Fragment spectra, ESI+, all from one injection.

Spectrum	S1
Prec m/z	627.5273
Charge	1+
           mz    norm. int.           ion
      115.086           100   C5H11N2O+
      351.299            21 C21H39N2O2+
       70.065            19      C4H8N+
      352.283            14  C21H38NO3+
      333.289             9  C21H37N2O+
      369.309             9 C21H41N2O3+
      116.070             7   C5H10NO2+
      133.097             4
      159.076             3
      305.293             3
      237.221             3
      141.065             2
Assignment: Ion C36H71N2O6+, likely [M+H]+ of C36H70N2O6; structure open. Class: Carboxylic acids and derivatives. (p = 0.92). RT = 19.4 min

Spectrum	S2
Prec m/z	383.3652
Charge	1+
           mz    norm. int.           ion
      383.365           100 C28H47+ (precursor)
      229.194            72     C17H25+
       97.101            47      C7H13+
      217.194            47     C16H25+
      287.272            37 C21H35+ loss of C7H12
       95.086            33      C7H11+
      123.116            32      C9H15+
      109.101            31      C8H13+
      135.116            27     C10H15+
      203.178            27     C15H23+
       81.070            24       C6H9+
      175.147            23     C13H19+
       83.086            22      C6H11+
      231.209            20     C17H27+
      161.131            18     C12H17+
      301.287            18 C22H37+ loss of C6H10
      149.132            18     C11H17+
      243.210            18     C18H27+
      107.085            18      C8H11+
      111.117            17      C8H15+
      147.116            17     C11H15+
      259.240            16     C19H31+
      121.101            16      C9H13+
      215.179            16     C16H23+
       57.070            14       C4H9+
       71.086            14      C5H11+
      163.147            13     C12H19+
      257.226            12     C19H29+
      133.101            12     C10H13+
       69.070            12       C5H9+
      119.085            12      C9H11+
      189.163            11     C14H21+
      271.241            10     C20H31+
      273.257            10     C20H33+
      313.288            10 C23H37+ loss of C5H10
      177.163             9     C13H21+
Assignment: Ion formula C28H47+; adduct and structure open. (p = 0.97). RT = 19.5 min

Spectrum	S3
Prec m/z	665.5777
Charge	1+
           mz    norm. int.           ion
      115.086           100   C5H11N2O+
       70.065            30      C4H8N+
      351.299            22 C21H39N2O2+
      369.309            13 C21H41N2O3+
      352.283            12  C21H38NO3+
      333.288            10  C21H37N2O+
      116.070             6   C5H10NO2+
      237.220             5    C16H29O+
      133.096             4  C5H13N2O2+
      411.357             4 C24H47N2O3+
      305.294             3
      159.076             3
      141.065             2
       97.101             2
Assignment: Ion C40H77N2O5+, likely [M+H]+ of C40H76N2O5; structure open. Class: Carboxylic acids and derivatives. (p = 0.98). RT = 19.5 min.
Candidates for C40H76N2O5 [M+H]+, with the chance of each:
CCCCCCCCCCCCCC(CC(=O)NC(CCCN)C(=O)O)OC(=O)CCCCCCCCCC1CC1CCCCCC (47%)
CCCCCCCCCC=CCCCCCCCC(=O)OC(CCCCCCCC)CCCCCCC(=O)NC(CCCN)C(=O)O (12%)
CCCCCCC=CCCCCCCCC(=O)OC(CCCCCCCCCC)CCCCCCCC(=O)NC(CCCN)C(=O)O (3%)
not listed (38%)

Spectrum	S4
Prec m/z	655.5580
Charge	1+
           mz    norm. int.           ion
      129.102           100   C6H13N2O+
      397.340            79 C23H45N2O3+
       84.081            69     C5H10N+
      147.112            28  C6H15N2O2+
      130.086            20   C6H12NO2+
      655.560            19 C38H75N2O6+ (precursor)
      379.331            15 C23H43N2O2+
      415.351            10 C23H47N2O4+
      361.320             8
      380.314             8  C23H42NO3+
      173.092             7  C7H13N2O3+
      334.309             5   C22H40NO+
      155.082             3
      101.107             3
      240.847             2
Assignment: Ion C38H75N2O6+, likely [M+H]+ of C38H74N2O6; structure open. Class: Carboxylic acids and derivatives. (p = 0.97). RT = 19.6 min.
Candidates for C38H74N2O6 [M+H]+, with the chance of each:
CC(C)CCCCCCCCCCCC(CC(=O)NC(CCCCN)C(=O)O)OC(=O)CC(O)CCCCCCCCCC(C)C (in silico) (12%)
CC(C)CCCCCCCCCCCC(O)CC(=O)NC(CCCCN)C(=O)OC(CCCCCCCCCC(C)C)CC(=O)O (in silico) (4%)
not listed (84%)

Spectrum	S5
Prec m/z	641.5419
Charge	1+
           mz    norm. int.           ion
      129.102           100   C6H13N2O+
      383.325            76 C22H43N2O3+
       84.081            75     C5H10N+
      147.112            26  C6H15N2O2+
      130.086            23   C6H12NO2+
      641.541            16 C37H73N2O6+ (precursor)
      365.315            14 C22H41N2O2+
      401.336            13 C22H45N2O4+
       67.885             6
      173.091             6  C7H13N2O3+
      115.086             5   C5H11N2O+
      366.296             5
      237.218             4
      344.937             4
      272.755             3
      110.882             3
      113.055             3
      305.216             3
Assignment: Ion C37H73N2O6+, likely [M+H]+ of C37H72N2O6; structure open. Class: Carboxylic acids and derivatives. (p = 0.96). RT = 19.6 min

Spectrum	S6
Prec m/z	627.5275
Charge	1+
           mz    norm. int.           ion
      115.086           100   C5H11N2O+
      351.299            22 C21H39N2O2+
       70.065            20      C4H8N+
      352.282            13  C21H38NO3+
      333.289            10  C21H37N2O+
      116.070             9   C5H10NO2+
      369.310             9 C21H41N2O3+
      159.076             4  C6H11N2O3+
      133.097             4  C5H13N2O2+
      627.528             3 C36H71N2O6+ (precursor)
      237.220             2
      305.293             2
Assignment: Ion C36H71N2O6+, likely [M+H]+ of C36H70N2O6; structure open. Class: Carboxylic acids and derivatives. (p = 0.92). RT = 19.6 min

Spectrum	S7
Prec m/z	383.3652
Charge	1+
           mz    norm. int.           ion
      383.365           100 C28H47+ (precursor)
      229.194            62     C17H25+
       97.101            45      C7H13+
      217.194            39     C16H25+
       95.086            31      C7H11+
      123.117            29      C9H15+
      109.101            26      C8H13+
       81.070            26       C6H9+
      203.179            26     C15H23+
      301.288            26 C22H37+ loss of C6H10
      287.272            22 C21H35+ loss of C7H12
       83.086            21      C6H11+
      259.242            21     C19H31+
      161.132            21     C12H17+
      215.179            20     C16H23+
      175.147            19     C13H19+
      135.116            19     C10H15+
      121.101            18      C9H13+
      147.116            16     C11H15+
      149.132            15     C11H17+
      231.210            15     C17H27+
      163.148            12     C12H19+
      111.117            12      C8H15+
      257.226            12     C19H29+
      119.085            12      C9H11+
       57.070            12       C4H9+
      133.101            11     C10H13+
      313.288            11 C23H37+ loss of C5H10
      271.240            11     C20H31+
      107.085            10      C8H11+
       71.086            10      C5H11+
      205.194             6     C15H25+
       55.055             6       C4H7+
      233.226             6     C17H29+
      243.209             6     C18H27+
       69.070             6       C5H9+
Assignment: Ion formula C28H47+; adduct and structure open. (p = 0.97). RT = 19.6 min

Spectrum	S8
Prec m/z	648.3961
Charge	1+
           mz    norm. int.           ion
      184.073           100  C5H15NO4P+
      603.339            19
      217.161            14
      353.180             8
      139.041             7
      261.187             7
      277.181             6
      121.031             4
      326.155             4
      147.047             3
      105.037             3
       71.086             3
      125.000             3
      251.165             2
      446.177             2
      397.207             2
       57.070             2
      531.685             2
Assignment: Level 3: PC O-28:8 | C36H58NO7P | [M+H]+. RT = 19.6 min

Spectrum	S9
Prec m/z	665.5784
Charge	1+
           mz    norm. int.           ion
      115.086           100   C5H11N2O+
       70.065            31      C4H8N+
      351.299            20 C21H39N2O2+
      369.309            12 C21H41N2O3+
      333.288            11  C21H37N2O+
      352.283            10  C21H38NO3+
      116.070             7   C5H10NO2+
      237.220             5    C16H29O+
      133.097             4  C5H13N2O2+
      411.356             3
      159.076             3
      141.065             3
      305.295             3
      387.318             3
Assignment: Ion C40H77N2O5+, likely [M+H]+ of C40H76N2O5; structure open. Class: Carboxylic acids and derivatives. (p = 0.97). RT = 19.7 min.
Candidates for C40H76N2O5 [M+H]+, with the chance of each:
CCCCCCCCCCCCCC(CC(=O)NC(CCCN)C(=O)O)OC(=O)CCCCCCCCCC1CC1CCCCCC (47%)
CCCCCCCCCC=CCCCCCCCC(=O)OC(CCCCCCCC)CCCCCCC(=O)NC(CCCN)C(=O)O (12%)
CCCCCCC=CCCCCCCCC(=O)OC(CCCCCCCCCC)CCCCCCCC(=O)NC(CCCN)C(=O)O (3%)
not listed (38%)

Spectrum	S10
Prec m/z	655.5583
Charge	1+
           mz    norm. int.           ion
      129.102           100   C6H13N2O+
      397.341            74 C23H45N2O3+
       84.081            60     C5H10N+
      147.112            28  C6H15N2O2+
      655.560            20 C38H75N2O6+ (precursor)
      130.086            20   C6H12NO2+
      379.331            12 C23H43N2O2+
      415.351             9 C23H47N2O4+
      361.320             8
      334.309             7   C22H40NO+
      155.080             7  C7H11N2O2+
      380.313             6  C23H42NO3+
      173.092             5  C7H13N2O3+
      101.107             3
Assignment: Ion C38H75N2O6+, likely [M+H]+ of C38H74N2O6; structure open. Class: Carboxylic acids and derivatives. (p = 0.97). RT = 19.7 min.
Candidates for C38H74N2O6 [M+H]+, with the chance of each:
CC(C)CCCCCCCCCCCC(CC(=O)NC(CCCCN)C(=O)O)OC(=O)CC(O)CCCCCCCCCC(C)C (in silico) (12%)
CC(C)CCCCCCCCCCCC(O)CC(=O)NC(CCCCN)C(=O)OC(CCCCCCCCCC(C)C)CC(=O)O (in silico) (4%)
not listed (84%)

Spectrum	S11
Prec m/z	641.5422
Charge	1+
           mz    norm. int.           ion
      129.102           100   C6H13N2O+
       84.081            65     C5H10N+
      383.325            54 C22H43N2O3+
      147.112            27  C6H15N2O2+
      130.086            22   C6H12NO2+
      365.315            17 C22H41N2O2+
      115.086             8   C5H11N2O+
      401.335             6 C22H45N2O4+
      641.541             5 C37H73N2O6+ (precursor)
      366.296             5
       67.883             5
       67.887             5
      372.006             5
      315.857             4
       76.021             4
      248.024             4
      255.775             4
Assignment: Ion C37H73N2O6+, likely [M+H]+ of C37H72N2O6; structure open. Class: Carboxylic acids and derivatives. (p = 0.95). RT = 19.8 min

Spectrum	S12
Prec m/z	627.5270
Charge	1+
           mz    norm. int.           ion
      115.086           100   C5H11N2O+
      351.299            21 C21H39N2O2+
       70.065            19      C4H8N+
      352.283            13  C21H38NO3+
      116.070             9   C5H10NO2+
      333.289             9  C21H37N2O+
      369.309             9 C21H41N2O3+
      159.076             5  C6H11N2O3+
      133.097             3
      237.221             3
      141.065             2
Assignment: Ion C36H71N2O6+, likely [M+H]+ of C36H70N2O6; structure open. Class: Carboxylic acids and derivatives. (p = 0.92). RT = 19.8 min

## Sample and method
Organism or sample type: Postechiella marina
Acquired on: Q Exactive Plus
Preparation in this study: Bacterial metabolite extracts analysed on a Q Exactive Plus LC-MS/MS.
Setting: Wadden Sea isolate
Material: bacterial metabolite extract
Data set: microbeMASST submission MPI Bremen
